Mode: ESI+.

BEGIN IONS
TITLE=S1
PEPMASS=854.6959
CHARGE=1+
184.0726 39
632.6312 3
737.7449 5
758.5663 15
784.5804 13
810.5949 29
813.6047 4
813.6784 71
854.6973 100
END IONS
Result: Lipid: PC O-42:3 (C50H96NO7P, [M+H]+). Sum composition; the individual chains are not resolved. tR 9.0 min.
Fragment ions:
- 854.6973 C50H97NO7P+ precursor
- 813.6784 C48H94O7P+ (loss of C2H3N)
- 632.6312 C42H82NO2+
- 184.0726 C5H15NO4P+

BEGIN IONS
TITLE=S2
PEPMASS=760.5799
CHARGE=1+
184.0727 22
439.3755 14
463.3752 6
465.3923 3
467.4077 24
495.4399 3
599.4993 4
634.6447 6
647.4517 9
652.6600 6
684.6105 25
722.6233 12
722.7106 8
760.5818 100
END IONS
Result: Lipid: PC 34:1 (C42H82NO8P, [M+H]+). tR 9.1 min.
Fragment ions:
- 760.5818 C42H83NO8P+ precursor
- 495.4399 C31H59O4+
- 467.4077 C29H55O4+
- 465.3923 C29H53O4+
- 463.3752 C29H51O4+
- 439.3755 C27H51O4+
- 184.0727 C5H15NO4P+

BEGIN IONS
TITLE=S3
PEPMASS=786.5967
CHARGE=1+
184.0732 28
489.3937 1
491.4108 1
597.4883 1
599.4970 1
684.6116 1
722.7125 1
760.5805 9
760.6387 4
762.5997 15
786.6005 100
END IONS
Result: phosphatidylcholine; PC 36:2; C44H84NO8P; [M+H]+. tR 9.1 min.
Fragment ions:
- 786.6005 C44H85NO8P+ precursor
- 760.5805 C42H83NO8P+ (loss of C2H2)
- 184.0732 C5H15NO4P+

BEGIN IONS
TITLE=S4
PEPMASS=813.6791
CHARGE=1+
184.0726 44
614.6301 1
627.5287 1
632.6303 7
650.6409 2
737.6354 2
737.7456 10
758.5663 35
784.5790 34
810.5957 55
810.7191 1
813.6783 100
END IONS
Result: sphingomyelin; SM 42:2;O2; C47H93N2O6P; [M+H]+. tR 9.0 min.
Fragment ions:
- 813.6783 C47H94N2O6P+ precursor
- 650.6409 C42H84NO3+
- 632.6303 C42H82NO2+
- 184.0726 C5H15NO4P+

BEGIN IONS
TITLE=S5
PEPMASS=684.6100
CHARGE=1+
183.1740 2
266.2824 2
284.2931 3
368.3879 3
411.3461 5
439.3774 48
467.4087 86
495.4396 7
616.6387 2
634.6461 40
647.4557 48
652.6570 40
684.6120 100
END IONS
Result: Lipid: TG 38:0 (C41H78O6, [M+NH4]+). Possibly an in-source product of S2. tR 9.1 min.
Fragment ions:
- 684.6120 C41H82NO6+ precursor
- 495.4396 C31H59O4+
- 467.4087 C29H55O4+
- 439.3774 C27H51O4+
- 411.3461 C25H47O4+

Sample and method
Run type: pooled QC
Project: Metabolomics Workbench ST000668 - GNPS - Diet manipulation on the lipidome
